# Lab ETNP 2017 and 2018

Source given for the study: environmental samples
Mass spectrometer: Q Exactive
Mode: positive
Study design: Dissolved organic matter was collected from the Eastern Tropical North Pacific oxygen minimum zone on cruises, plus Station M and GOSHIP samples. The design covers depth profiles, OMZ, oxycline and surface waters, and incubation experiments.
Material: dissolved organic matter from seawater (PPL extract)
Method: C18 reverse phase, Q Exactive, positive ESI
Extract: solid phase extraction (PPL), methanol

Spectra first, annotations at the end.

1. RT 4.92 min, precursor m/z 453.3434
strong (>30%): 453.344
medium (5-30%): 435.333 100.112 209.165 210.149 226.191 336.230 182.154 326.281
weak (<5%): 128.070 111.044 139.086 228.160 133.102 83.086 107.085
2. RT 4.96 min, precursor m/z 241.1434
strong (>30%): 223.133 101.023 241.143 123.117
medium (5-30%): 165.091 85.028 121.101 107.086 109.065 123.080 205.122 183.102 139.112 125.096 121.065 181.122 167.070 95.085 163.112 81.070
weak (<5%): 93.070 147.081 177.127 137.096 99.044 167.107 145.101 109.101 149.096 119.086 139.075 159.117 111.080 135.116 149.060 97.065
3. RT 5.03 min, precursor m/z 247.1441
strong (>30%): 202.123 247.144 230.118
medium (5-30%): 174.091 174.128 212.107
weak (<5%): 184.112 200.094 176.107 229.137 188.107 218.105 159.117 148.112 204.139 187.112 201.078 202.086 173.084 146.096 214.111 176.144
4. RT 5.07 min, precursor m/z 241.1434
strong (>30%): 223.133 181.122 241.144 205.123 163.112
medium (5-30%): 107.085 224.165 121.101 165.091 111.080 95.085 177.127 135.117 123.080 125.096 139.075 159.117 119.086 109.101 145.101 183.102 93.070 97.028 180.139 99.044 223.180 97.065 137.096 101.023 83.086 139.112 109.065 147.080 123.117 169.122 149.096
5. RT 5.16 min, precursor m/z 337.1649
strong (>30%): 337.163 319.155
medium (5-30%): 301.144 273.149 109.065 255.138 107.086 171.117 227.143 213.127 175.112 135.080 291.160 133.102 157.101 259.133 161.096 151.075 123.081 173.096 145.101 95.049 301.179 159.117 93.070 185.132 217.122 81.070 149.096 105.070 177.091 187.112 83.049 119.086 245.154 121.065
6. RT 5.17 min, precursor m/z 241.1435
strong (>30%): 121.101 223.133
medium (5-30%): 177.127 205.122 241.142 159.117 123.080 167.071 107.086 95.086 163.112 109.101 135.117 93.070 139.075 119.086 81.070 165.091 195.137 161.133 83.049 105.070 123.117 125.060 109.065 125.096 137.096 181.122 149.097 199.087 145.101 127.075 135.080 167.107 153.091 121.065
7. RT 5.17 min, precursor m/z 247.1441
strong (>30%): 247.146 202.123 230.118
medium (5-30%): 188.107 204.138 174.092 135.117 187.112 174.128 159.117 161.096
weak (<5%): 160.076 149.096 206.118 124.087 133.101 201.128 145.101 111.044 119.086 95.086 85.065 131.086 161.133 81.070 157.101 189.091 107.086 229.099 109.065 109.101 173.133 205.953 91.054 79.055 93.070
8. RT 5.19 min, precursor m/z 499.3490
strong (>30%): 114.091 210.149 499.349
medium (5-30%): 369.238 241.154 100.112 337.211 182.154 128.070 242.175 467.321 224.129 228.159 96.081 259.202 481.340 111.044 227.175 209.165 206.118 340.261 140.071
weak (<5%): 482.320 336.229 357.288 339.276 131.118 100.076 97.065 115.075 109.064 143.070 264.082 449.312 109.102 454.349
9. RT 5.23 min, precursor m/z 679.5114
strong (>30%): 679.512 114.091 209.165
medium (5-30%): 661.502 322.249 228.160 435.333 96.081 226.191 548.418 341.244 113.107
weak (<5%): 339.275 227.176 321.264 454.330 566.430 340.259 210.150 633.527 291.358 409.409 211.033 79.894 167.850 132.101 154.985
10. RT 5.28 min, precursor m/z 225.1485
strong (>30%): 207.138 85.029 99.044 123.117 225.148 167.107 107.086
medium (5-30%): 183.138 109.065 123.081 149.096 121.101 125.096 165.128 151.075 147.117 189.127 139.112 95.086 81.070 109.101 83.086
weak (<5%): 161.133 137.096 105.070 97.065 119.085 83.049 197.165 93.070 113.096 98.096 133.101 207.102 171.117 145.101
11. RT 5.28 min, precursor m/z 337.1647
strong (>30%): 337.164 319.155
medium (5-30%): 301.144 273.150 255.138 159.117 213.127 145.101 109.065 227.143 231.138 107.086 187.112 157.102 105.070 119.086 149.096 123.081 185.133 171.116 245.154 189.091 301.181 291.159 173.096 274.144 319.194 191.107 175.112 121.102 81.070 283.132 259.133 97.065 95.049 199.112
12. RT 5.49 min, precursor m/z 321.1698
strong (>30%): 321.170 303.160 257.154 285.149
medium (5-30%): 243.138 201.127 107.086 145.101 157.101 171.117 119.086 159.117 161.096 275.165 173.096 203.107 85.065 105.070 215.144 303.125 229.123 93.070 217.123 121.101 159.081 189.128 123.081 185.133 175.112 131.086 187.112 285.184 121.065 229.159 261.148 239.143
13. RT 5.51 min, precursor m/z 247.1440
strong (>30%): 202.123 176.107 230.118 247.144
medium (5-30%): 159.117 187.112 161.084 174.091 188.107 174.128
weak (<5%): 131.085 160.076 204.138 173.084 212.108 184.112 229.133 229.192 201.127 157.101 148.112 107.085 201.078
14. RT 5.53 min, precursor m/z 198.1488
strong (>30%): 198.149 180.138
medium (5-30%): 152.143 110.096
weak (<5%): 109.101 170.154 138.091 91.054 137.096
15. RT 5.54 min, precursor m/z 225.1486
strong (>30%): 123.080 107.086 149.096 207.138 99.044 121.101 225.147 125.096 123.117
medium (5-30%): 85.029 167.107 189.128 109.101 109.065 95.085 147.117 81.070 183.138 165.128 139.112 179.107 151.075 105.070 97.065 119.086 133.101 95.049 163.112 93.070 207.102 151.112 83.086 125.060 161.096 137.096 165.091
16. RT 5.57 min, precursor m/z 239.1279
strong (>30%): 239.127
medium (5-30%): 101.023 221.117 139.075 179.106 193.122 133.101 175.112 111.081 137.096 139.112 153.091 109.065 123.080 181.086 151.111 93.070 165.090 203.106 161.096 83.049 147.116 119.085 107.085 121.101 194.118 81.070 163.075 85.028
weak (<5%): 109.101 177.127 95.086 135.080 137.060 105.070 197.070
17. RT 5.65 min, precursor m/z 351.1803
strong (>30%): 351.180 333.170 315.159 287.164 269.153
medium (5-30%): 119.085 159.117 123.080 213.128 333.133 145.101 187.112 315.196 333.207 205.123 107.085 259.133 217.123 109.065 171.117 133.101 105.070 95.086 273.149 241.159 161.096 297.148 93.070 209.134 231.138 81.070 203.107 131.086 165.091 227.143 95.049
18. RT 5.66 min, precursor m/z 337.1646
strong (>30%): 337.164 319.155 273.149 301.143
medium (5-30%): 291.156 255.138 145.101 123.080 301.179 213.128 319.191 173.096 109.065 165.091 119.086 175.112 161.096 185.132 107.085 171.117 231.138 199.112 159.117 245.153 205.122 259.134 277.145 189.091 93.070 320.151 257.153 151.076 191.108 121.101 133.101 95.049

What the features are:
1 (453.3434): Composition C24H45N4O4+; not identified further. Class: Lactams.
Peaks: m/z 83.086 C6H11+; m/z 100.112 C6H14N+; m/z 107.085 C8H11+; m/z 111.044 C6H7O2+; m/z 128.070 C6H10NO2+; m/z 133.102 C10H13+; m/z 139.086 C7H11N2O+; m/z 182.154 C11H20NO+; m/z 209.165 C12H21N2O+; m/z 210.149 C12H20NO2+; m/z 226.191 C12H24N3O+; m/z 228.160 C12H22NO3+; m/z 336.230 C20H32O4+•; m/z 435.333 C24H43N4O3+ (loss of H2O); m/z 453.344 C24H45N4O4+ precursor
2 (241.1434): Ion C13H21O4+, likely [M+H]+ of C13H20O4; structure open.
Peaks: m/z 81.070 C6H9+ (loss of C7H12O4); m/z 85.028 C4H5O2+ (loss of C9H16O2); m/z 93.070 C7H9+ (loss of C6H12O4); m/z 95.085 C7H11+ (loss of C6H10O4); m/z 101.023 C4H5O3+ (loss of C9H16O); m/z 107.086 C8H11+ (loss of C5H10O4); m/z 109.065 C7H9O+ (loss of C6H12O3); m/z 121.065 C8H9O+ (loss of C5H12O3); m/z 121.101 C9H13+ (loss of C4H8O4); m/z 123.080 C8H11O+ (loss of C5H10O3); m/z 123.117 C9H15+ (loss of C4H6O4); m/z 125.096 C8H13O+ (loss of C5H8O3); m/z 139.112 C9H15O+ (loss of C4H6O3); m/z 147.081 C10H11O+ (loss of C3H10O3); m/z 163.112 C11H15O+ (loss of C2H6O3); m/z 165.091 C10H13O2+ (loss of C3H8O2); m/z 167.070 C9H11O3+ (loss of C4H10O); m/z 181.122 C11H17O2+ (loss of C2H4O2); m/z 183.102 C10H15O3+ (loss of C3H6O); m/z 205.122 C13H17O2+ (loss of 2 H2O); m/z 223.133 C13H19O3+ (loss of H2O); m/z 241.143 C13H21O4+ precursor
3 (247.1441): Composition C14H19N2O2+; not identified further.
Peaks: m/z 174.091 C11H12NO+ (loss of C3H7NO); m/z 174.128 C12H16N+ (loss of C2H3NO2); m/z 184.112 C13H14N+ (loss of CH5NO2); m/z 202.123 C13H16NO+ (loss of CH3NO); m/z 212.107 C14H14NO+ (loss of H2O + NH3); m/z 230.118 C14H16NO2+ (loss of NH3); m/z 247.144 C14H19N2O2+ precursor
4 (241.1434): Ion C13H21O4+, likely [M+H]+ of C13H20O4; structure open.
Peaks: m/z 83.086 C6H11+ (loss of C7H10O4); m/z 93.070 C7H9+ (loss of C6H12O4); m/z 95.085 C7H11+ (loss of C6H10O4); m/z 97.028 C5H5O2+ (loss of C8H16O2); m/z 97.065 C6H9O+ (loss of C7H12O3); m/z 99.044 C5H7O2+ (loss of C8H14O2); m/z 101.023 C4H5O3+ (loss of C9H16O); m/z 107.085 C8H11+ (loss of C5H10O4); m/z 109.065 C7H9O+ (loss of C6H12O3); m/z 109.101 C8H13+ (loss of C5H8O4); m/z 111.080 C7H11O+ (loss of C6H10O3); m/z 119.086 C9H11+ (loss of C4H10O4); m/z 121.101 C9H13+ (loss of C4H8O4); m/z 123.080 C8H11O+ (loss of C5H10O3); m/z 123.117 C9H15+ (loss of C4H6O4); m/z 125.096 C8H13O+ (loss of C5H8O3); m/z 135.117 C10H15+ (loss of C3H6O4); m/z 137.096 C9H13O+ (loss of C4H8O3); m/z 139.075 C8H11O2+ (loss of C5H10O2); m/z 139.112 C9H15O+ (loss of C4H6O3); m/z 145.101 C11H13+ (loss of C2H8O4); m/z 147.080 C10H11O+ (loss of C3H10O3); m/z 149.096 C10H13O+ (loss of C3H8O3); m/z 159.117 C12H15+ (loss of CH6O4); m/z 163.112 C11H15O+ (loss of C2H6O3); m/z 165.091 C10H13O2+ (loss of C3H8O2); m/z 169.122 C10H17O2+ (loss of C3H4O2); m/z 177.127 C12H17O+ (loss of CH2O2 + H2O); m/z 181.122 C11H17O2+ (loss of C2H4O2); m/z 183.102 C10H15O3+ (loss of C3H6O); m/z 205.123 C13H17O2+ (loss of 2 H2O); m/z 223.133 C13H19O3+ (loss of H2O); m/z 241.144 C13H21O4+ precursor
5 (337.1649): Ion C18H25O6+, likely [M+H]+ of C18H24O6; structure open.
Peaks: m/z 81.070 C6H9+; m/z 83.049 C5H7O+; m/z 93.070 C7H9+; m/z 95.049 C6H7O+; m/z 105.070 C8H9+; m/z 107.086 C8H11+; m/z 109.065 C7H9O+; m/z 119.086 C9H11+; m/z 121.065 C8H9O+; m/z 123.081 C8H11O+; m/z 133.102 C10H13+; m/z 135.080 C9H11O+; m/z 145.101 C11H13+ (loss of C7H12O6); m/z 149.096 C10H13O+ (loss of C8H12O5); m/z 151.075 C9H11O2+ (loss of C9H14O4); m/z 157.101 C12H13+ (loss of C6H12O6); m/z 159.117 C12H15+ (loss of C6H10O6); m/z 161.096 C11H13O+ (loss of C7H12O5); m/z 171.117 C13H15+ (loss of C5H10O6); m/z 173.096 C12H13O+ (loss of C6H12O5); m/z 175.112 C12H15O+ (loss of C6H10O5); m/z 177.091 C11H13O2+ (loss of C7H12O4); m/z 185.132 C14H17+ (loss of C4H8O6); m/z 187.112 C13H15O+ (loss of C5H10O5); m/z 213.127 C15H17O+ (loss of C3H8O5); m/z 217.122 C14H17O2+ (loss of C4H8O4); m/z 227.143 C16H19O+ (loss of C2H6O5); m/z 245.154 C16H21O2+ (loss of C2H4O4); m/z 255.138 C17H19O2+ (loss of CH6O4); m/z 259.133 C16H19O3+ (loss of C2H6O3); m/z 273.149 C17H21O3+ (loss of CH2O2 + H2O); m/z 291.160 C17H23O4+ (loss of CH2O2); m/z 301.144 C18H21O4+ (loss of 2 H2O); m/z 319.155 C18H23O5+ (loss of H2O); m/z 337.163 C18H25O6+ precursor
6 (241.1435): Ion C13H21O4+, likely [M+H]+ of C13H20O4; structure open.
Peaks: m/z 81.070 C6H9+ (loss of C7H12O4); m/z 83.049 C5H7O+ (loss of C8H14O3); m/z 93.070 C7H9+ (loss of C6H12O4); m/z 95.086 C7H11+ (loss of C6H10O4); m/z 105.070 C8H9+ (loss of C5H12O4); m/z 107.086 C8H11+ (loss of C5H10O4); m/z 109.065 C7H9O+ (loss of C6H12O3); m/z 109.101 C8H13+ (loss of C5H8O4); m/z 119.086 C9H11+ (loss of C4H10O4); m/z 121.065 C8H9O+ (loss of C5H12O3); m/z 121.101 C9H13+ (loss of C4H8O4); m/z 123.080 C8H11O+ (loss of C5H10O3); m/z 123.117 C9H15+ (loss of C4H6O4); m/z 125.060 C7H9O2+ (loss of C6H12O2); m/z 125.096 C8H13O+ (loss of C5H8O3); m/z 127.075 C7H11O2+ (loss of C6H10O2); m/z 135.080 C9H11O+ (loss of C4H10O3); m/z 135.117 C10H15+ (loss of C3H6O4); m/z 137.096 C9H13O+ (loss of C4H8O3); m/z 139.075 C8H11O2+ (loss of C5H10O2); m/z 145.101 C11H13+ (loss of C2H8O4); m/z 149.097 C10H13O+ (loss of C3H8O3); m/z 153.091 C9H13O2+ (loss of C4H8O2); m/z 159.117 C12H15+ (loss of CH6O4); m/z 161.133 C12H17+ (loss of CH4O4); m/z 163.112 C11H15O+ (loss of C2H6O3); m/z 165.091 C10H13O2+ (loss of C3H8O2); m/z 167.071 C9H11O3+ (loss of C4H10O); m/z 167.107 C10H15O2+ (loss of C3H6O2); m/z 177.127 C12H17O+ (loss of CH2O2 + H2O); m/z 181.122 C11H17O2+ (loss of C2H4O2); m/z 195.137 C12H19O2+ (loss of CH2O2); m/z 205.122 C13H17O2+ (loss of 2 H2O); m/z 223.133 C13H19O3+ (loss of H2O); m/z 241.142 C13H21O4+ precursor
7 (247.1441): Composition C14H19N2O2+; not identified further.
Peaks: m/z 79.055 C6H7+ (loss of C8H12N2O2); m/z 81.070 C6H9+ (loss of C8H10N2O2); m/z 85.065 C5H9O+ (loss of C9H10N2O); m/z 91.054 C7H7+ (loss of C7H12N2O2); m/z 93.070 C7H9+ (loss of C7H10N2O2); m/z 95.086 C7H11+ (loss of C7H8N2O2); m/z 107.086 C8H11+ (loss of C6H8N2O2); m/z 109.065 C7H9O+ (loss of C7H10N2O); m/z 109.101 C8H13+ (loss of C6H6N2O2); m/z 111.044 C6H7O2+ (loss of C8H12N2); m/z 119.086 C9H11+ (loss of C5H8N2O2); m/z 131.086 C10H11+ (loss of C4H8N2O2); m/z 133.101 C10H13+ (loss of C4H6N2O2); m/z 135.117 C10H15+ (loss of C4H4N2O2); m/z 145.101 C11H13+ (loss of C3H6N2O2); m/z 149.096 C10H13O+ (loss of C4H6N2O); m/z 157.101 C12H13+ (loss of C2H6N2O2); m/z 159.117 C12H15+ (loss of C2H4N2O2); m/z 160.076 C10H10NO+ (loss of C4H9NO); m/z 161.096 C11H13O+ (loss of C3H6N2O); m/z 161.133 C12H17+ (loss of C2H2N2O2); m/z 173.133 C13H17+ (loss of CH2N2O2); m/z 174.092 C11H12NO+ (loss of C3H7NO); m/z 174.128 C12H16N+ (loss of C2H3NO2); m/z 187.112 C13H15O+ (loss of CH4N2O); m/z 188.107 C12H14NO+ (loss of C2H5NO); m/z 189.091 C12H13O2+ (loss of C2H6N2); m/z 202.123 C13H16NO+ (loss of CH3NO); m/z 204.138 C13H18NO+ (loss of HNCO); m/z 206.118 C12H16NO2+ (loss of C2H3N); m/z 230.118 C14H16NO2+ (loss of NH3); m/z 247.146 C14H19N2O2+ precursor
8 (499.3490): Ion C25H47N4O6+, likely [M+H]+ of C25H46N4O6; structure open.
Peaks: m/z 96.081 C6H10N+; m/z 100.112 C6H14N+; m/z 111.044 C6H7O2+; m/z 114.091 C6H12NO+; m/z 128.070 C6H10NO2+; m/z 140.071 C7H10NO2+; m/z 182.154 C11H20NO+; m/z 206.118 C12H16NO2+; m/z 209.165 C12H21N2O+; m/z 210.149 C12H20NO2+; m/z 224.129 C12H18NO3+; m/z 227.175 C12H23N2O2+; m/z 228.159 C12H22NO3+; m/z 241.154 C12H21N2O3+; m/z 242.175 C13H24NO3+; m/z 259.202 C13H27N2O3+; m/z 336.229 C18H30N3O3+ (loss of C7H17NO3); m/z 337.211 C18H29N2O4+ (loss of C7H18N2O2); m/z 369.238 C19H33N2O5+ (loss of C6H14N2O); m/z 481.340 C25H45N4O5+ (loss of H2O); m/z 499.349 C25H47N4O6+ precursor
9 (679.5114): Composition C36H67N6O6+; not identified further.
Peaks: m/z 96.081 C6H10N+; m/z 113.107 C6H13N2+; m/z 114.091 C6H12NO+; m/z 132.101 C6H14NO2+; m/z 209.165 C12H21N2O+; m/z 226.191 C12H24N3O+; m/z 227.176 C12H23N2O2+; m/z 228.160 C12H22NO3+; m/z 322.249 C18H32N3O2+; m/z 339.275 C18H35N4O2+; m/z 340.259 C18H34N3O3+; m/z 341.244 C18H33N2O4+; m/z 435.333 C24H43N4O3+; m/z 548.418 C30H54N5O4+ (loss of C6H13NO2); m/z 661.502 C36H65N6O5+ (loss of H2O); m/z 679.512 C36H67N6O6+ precursor
10 (225.1485): Composition C13H21O3+; not identified further.
Peaks: m/z 81.070 C6H9+ (loss of C7H12O3); m/z 83.086 C6H11+ (loss of C7H10O3); m/z 85.029 C4H5O2+ (loss of C9H16O); m/z 95.086 C7H11+ (loss of C6H10O3); m/z 99.044 C5H7O2+ (loss of C8H14O); m/z 107.086 C8H11+ (loss of C5H10O3); m/z 109.065 C7H9O+ (loss of C6H12O2); m/z 109.101 C8H13+ (loss of C5H8O3); m/z 121.101 C9H13+ (loss of C4H8O3); m/z 123.081 C8H11O+ (loss of C5H10O2); m/z 123.117 C9H15+ (loss of C4H6O3); m/z 125.096 C8H13O+ (loss of C5H8O2); m/z 137.096 C9H13O+ (loss of C4H8O2); m/z 139.112 C9H15O+ (loss of C4H6O2); m/z 147.117 C11H15+ (loss of C2H6O3); m/z 149.096 C10H13O+ (loss of C3H8O2); m/z 151.075 C9H11O2+ (loss of C4H10O); m/z 161.133 C12H17+ (loss of CH2O2 + H2O); m/z 165.128 C11H17O+ (loss of C2H4O2); m/z 167.107 C10H15O2+ (loss of C3H6O); m/z 183.138 C11H19O2+ (loss of C2H2O); m/z 189.127 C13H17O+ (loss of 2 H2O); m/z 207.138 C13H19O2+ (loss of H2O); m/z 225.148 C13H21O3+ precursor
11 (337.1647): Ion C18H25O6+, likely [M+H]+ of C18H24O6; structure open.
Peaks: m/z 81.070 C6H9+; m/z 95.049 C6H7O+; m/z 97.065 C6H9O+; m/z 105.070 C8H9+; m/z 107.086 C8H11+; m/z 109.065 C7H9O+; m/z 119.086 C9H11+; m/z 121.102 C9H13+; m/z 123.081 C8H11O+; m/z 145.101 C11H13+ (loss of C7H12O6); m/z 149.096 C10H13O+ (loss of C8H12O5); m/z 157.102 C12H13+ (loss of C6H12O6); m/z 159.117 C12H15+ (loss of C6H10O6); m/z 171.116 C13H15+ (loss of C5H10O6); m/z 173.096 C12H13O+ (loss of C6H12O5); m/z 175.112 C12H15O+ (loss of C6H10O5); m/z 185.133 C14H17+ (loss of C4H8O6); m/z 187.112 C13H15O+ (loss of C5H10O5); m/z 189.091 C12H13O2+ (loss of C6H12O4); m/z 191.107 C12H15O2+ (loss of C6H10O4); m/z 199.112 C14H15O+ (loss of C4H10O5); m/z 213.127 C15H17O+ (loss of C3H8O5); m/z 227.143 C16H19O+ (loss of C2H6O5); m/z 231.138 C15H19O2+ (loss of C3H6O4); m/z 245.154 C16H21O2+ (loss of C2H4O4); m/z 255.138 C17H19O2+ (loss of CH6O4); m/z 259.133 C16H19O3+ (loss of C2H6O3); m/z 291.159 C17H23O4+ (loss of CH2O2); m/z 301.144 C18H21O4+ (loss of 2 H2O); m/z 319.155 C18H23O5+ (loss of H2O); m/z 337.164 C18H25O6+ precursor
12 (321.1698): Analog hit: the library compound | CC1C(=O)OC2C3=C(CO)C(=O)C=CC3(C)CCC12 | [M+H]+ | delta +58.0419 | +C3H6O. Formula C18H24O5, [M+H]+. The scaffold is a hypothesis.
Peaks: m/z 93.070 C7H9+; m/z 105.070 C8H9+; m/z 107.086 C8H11+; m/z 119.086 C9H11+; m/z 121.065 C8H9O+; m/z 131.086 C10H11+ (loss of C8H14O5); m/z 145.101 C11H13+ (loss of C7H12O5); m/z 157.101 C12H13+ (loss of C6H12O5); m/z 159.081 C11H11O+ (loss of C7H14O4); m/z 161.096 C11H13O+ (loss of C7H12O4); m/z 171.117 C13H15+ (loss of C5H10O5); m/z 173.096 C12H13O+ (loss of C6H12O4); m/z 175.112 C12H15O+ (loss of C6H10O4); m/z 187.112 C13H15O+ (loss of C5H10O4); m/z 189.128 C13H17O+ (loss of C5H8O4); m/z 201.127 C14H17O+ (loss of C4H8O4); m/z 203.107 C13H15O2+ (loss of C5H10O3); m/z 217.123 C14H17O2+ (loss of C4H8O3); m/z 229.123 C15H17O2+ (loss of C3H8O3); m/z 229.159 C16H21O+ (loss of C2H4O4); m/z 239.143 C17H19O+ (loss of CH6O4); m/z 243.138 C16H19O2+ (loss of C2H6O3); m/z 257.154 C17H21O2+ (loss of CH2O2 + H2O); m/z 261.148 C16H21O3+ (loss of C2H4O2); m/z 285.149 C18H21O3+ (loss of 2 H2O); m/z 303.160 C18H23O4+ (loss of H2O); m/z 321.170 C18H25O5+ precursor
13 (247.1440): Composition C14H19N2O2+; not identified further.
Peaks: m/z 131.085 C10H11+ (loss of C4H8N2O2); m/z 159.117 C12H15+ (loss of C2H4N2O2); m/z 174.091 C11H12NO+ (loss of C3H7NO); m/z 174.128 C12H16N+ (loss of C2H3NO2); m/z 176.107 C11H14NO+ (loss of C3H5NO); m/z 187.112 C13H15O+ (loss of CH4N2O); m/z 188.107 C12H14NO+ (loss of C2H5NO); m/z 202.123 C13H16NO+ (loss of CH3NO); m/z 230.118 C14H16NO2+ (loss of NH3); m/z 247.144 C14H19N2O2+ precursor
14 (198.1488): Composition C11H20NO2+; not identified further.
Peaks: m/z 109.101 C8H13+ (loss of C3H7NO2); m/z 110.096 C7H12N+ (loss of C4H8O2); m/z 138.091 C8H12NO+ (loss of C3H8O); m/z 152.143 C10H18N+ (loss of CH2O2); m/z 170.154 C10H20NO+ (loss of CO); m/z 180.138 C11H18NO+ (loss of H2O); m/z 198.149 C11H20NO2+ precursor
15 (225.1486): Composition C13H21O3+; not identified further.
Peaks: m/z 81.070 C6H9+ (loss of C7H12O3); m/z 83.086 C6H11+ (loss of C7H10O3); m/z 85.029 C4H5O2+ (loss of C9H16O); m/z 93.070 C7H9+ (loss of C6H12O3); m/z 95.049 C6H7O+ (loss of C7H14O2); m/z 95.085 C7H11+ (loss of C6H10O3); m/z 97.065 C6H9O+ (loss of C7H12O2); m/z 99.044 C5H7O2+ (loss of C8H14O); m/z 105.070 C8H9+ (loss of C5H12O3); m/z 107.086 C8H11+ (loss of C5H10O3); m/z 109.065 C7H9O+ (loss of C6H12O2); m/z 109.101 C8H13+ (loss of C5H8O3); m/z 119.086 C9H11+ (loss of C4H10O3); m/z 121.101 C9H13+ (loss of C4H8O3); m/z 123.080 C8H11O+ (loss of C5H10O2); m/z 123.117 C9H15+ (loss of C4H6O3); m/z 125.060 C7H9O2+ (loss of C6H12O); m/z 125.096 C8H13O+ (loss of C5H8O2); m/z 133.101 C10H13+ (loss of C3H8O3); m/z 137.096 C9H13O+ (loss of C4H8O2); m/z 139.112 C9H15O+ (loss of C4H6O2); m/z 147.117 C11H15+ (loss of C2H6O3); m/z 149.096 C10H13O+ (loss of C3H8O2); m/z 151.075 C9H11O2+ (loss of C4H10O); m/z 151.112 C10H15O+ (loss of C3H6O2); m/z 161.096 C11H13O+ (loss of C2H8O2); m/z 163.112 C11H15O+ (loss of C2H6O2); m/z 165.091 C10H13O2+ (loss of C3H8O); m/z 165.128 C11H17O+ (loss of C2H4O2); m/z 167.107 C10H15O2+ (loss of C3H6O); m/z 179.107 C11H15O2+ (loss of C2H6O); m/z 183.138 C11H19O2+ (loss of C2H2O); m/z 189.128 C13H17O+ (loss of 2 H2O); m/z 207.138 C13H19O2+ (loss of H2O); m/z 225.147 C13H21O3+ precursor
16 (239.1279): Ion C13H19O4+, likely [M+H]+ of C13H18O4; structure open.
Peaks: m/z 81.070 C6H9+ (loss of C7H10O4); m/z 83.049 C5H7O+ (loss of C8H12O3); m/z 85.028 C4H5O2+ (loss of C9H14O2); m/z 93.070 C7H9+ (loss of C6H10O4); m/z 95.086 C7H11+ (loss of C6H8O4); m/z 101.023 C4H5O3+ (loss of C9H14O); m/z 105.070 C8H9+ (loss of C5H10O4); m/z 107.085 C8H11+ (loss of C5H8O4); m/z 109.065 C7H9O+ (loss of C6H10O3); m/z 109.101 C8H13+ (loss of C5H6O4); m/z 111.081 C7H11O+ (loss of C6H8O3); m/z 119.085 C9H11+ (loss of C4H8O4); m/z 121.101 C9H13+ (loss of C4H6O4); m/z 123.080 C8H11O+ (loss of C5H8O3); m/z 133.101 C10H13+ (loss of C3H6O4); m/z 135.080 C9H11O+ (loss of C4H8O3); m/z 137.060 C8H9O2+ (loss of C5H10O2); m/z 137.096 C9H13O+ (loss of C4H6O3); m/z 139.075 C8H11O2+ (loss of C5H8O2); m/z 139.112 C9H15O+ (loss of C4H4O3); m/z 147.116 C11H15+ (loss of C2H4O4); m/z 151.111 C10H15O+ (loss of C3H4O3); m/z 153.091 C9H13O2+ (loss of C4H6O2); m/z 161.096 C11H13O+ (loss of C2H6O3); m/z 163.075 C10H11O2+ (loss of C3H8O2); m/z 165.090 C10H13O2+ (loss of C3H6O2); m/z 175.112 C12H15O+ (loss of CH2O2 + H2O); m/z 177.127 C12H17O+ (loss of CH2O3); m/z 179.106 C11H15O2+ (loss of C2H4O2); m/z 181.086 C10H13O3+ (loss of C3H6O); m/z 193.122 C12H17O2+ (loss of CH2O2); m/z 203.106 C13H15O2+ (loss of 2 H2O); m/z 221.117 C13H17O3+ (loss of H2O); m/z 239.127 C13H19O4+ precursor
17 (351.1803): Ion C19H27O6+, likely [M+H]+ of C19H26O6; structure open.
Peaks: m/z 81.070 C6H9+; m/z 93.070 C7H9+; m/z 95.049 C6H7O+; m/z 95.086 C7H11+; m/z 105.070 C8H9+; m/z 107.085 C8H11+; m/z 109.065 C7H9O+; m/z 119.085 C9H11+; m/z 123.080 C8H11O+; m/z 131.086 C10H11+; m/z 133.101 C10H13+; m/z 145.101 C11H13+; m/z 159.117 C12H15+ (loss of C7H12O6); m/z 161.096 C11H13O+ (loss of C8H14O5); m/z 165.091 C10H13O2+ (loss of C9H14O4); m/z 171.117 C13H15+ (loss of C6H12O6); m/z 187.112 C13H15O+ (loss of C6H12O5); m/z 203.107 C13H15O2+ (loss of C6H12O4); m/z 205.123 C13H17O2+ (loss of C6H10O4); m/z 213.128 C15H17O+ (loss of C4H10O5); m/z 217.123 C14H17O2+ (loss of C5H10O4); m/z 227.143 C16H19O+ (loss of C3H8O5); m/z 231.138 C15H19O2+ (loss of C4H8O4); m/z 241.159 C17H21O+ (loss of C2H6O5); m/z 259.133 C16H19O3+ (loss of C3H8O3); m/z 269.153 C18H21O2+ (loss of CH6O4); m/z 273.149 C17H21O3+ (loss of C2H6O3); m/z 287.164 C18H23O3+ (loss of CH2O2 + H2O); m/z 297.148 C19H21O3+ (loss of 3 H2O); m/z 315.159 C19H23O4+ (loss of 2 H2O); m/z 333.170 C19H25O5+ (loss of H2O); m/z 351.180 C19H27O6+ precursor
18 (337.1646): Ion C18H25O6+, likely [M+H]+ of C18H24O6; structure open.
Peaks: m/z 93.070 C7H9+; m/z 95.049 C6H7O+; m/z 107.085 C8H11+; m/z 109.065 C7H9O+; m/z 119.086 C9H11+; m/z 121.101 C9H13+; m/z 123.080 C8H11O+; m/z 133.101 C10H13+; m/z 145.101 C11H13+ (loss of C7H12O6); m/z 151.076 C9H11O2+ (loss of C9H14O4); m/z 159.117 C12H15+ (loss of C6H10O6); m/z 161.096 C11H13O+ (loss of C7H12O5); m/z 165.091 C10H13O2+ (loss of C8H12O4); m/z 171.117 C13H15+ (loss of C5H10O6); m/z 173.096 C12H13O+ (loss of C6H12O5); m/z 175.112 C12H15O+ (loss of C6H10O5); m/z 185.132 C14H17+ (loss of C4H8O6); m/z 189.091 C12H13O2+ (loss of C6H12O4); m/z 191.108 C12H15O2+ (loss of C6H10O4); m/z 199.112 C14H15O+ (loss of C4H10O5); m/z 205.122 C13H17O2+ (loss of C5H8O4); m/z 213.128 C15H17O+ (loss of C3H8O5); m/z 231.138 C15H19O2+ (loss of C3H6O4); m/z 245.153 C16H21O2+ (loss of C2H4O4); m/z 255.138 C17H19O2+ (loss of CH6O4); m/z 257.153 C17H21O2+ (loss of CH4O4); m/z 259.134 C16H19O3+ (loss of C2H6O3); m/z 273.149 C17H21O3+ (loss of CH2O2 + H2O); m/z 301.143 C18H21O4+ (loss of 2 H2O); m/z 319.155 C18H23O5+ (loss of H2O); m/z 337.164 C18H25O6+ precursor
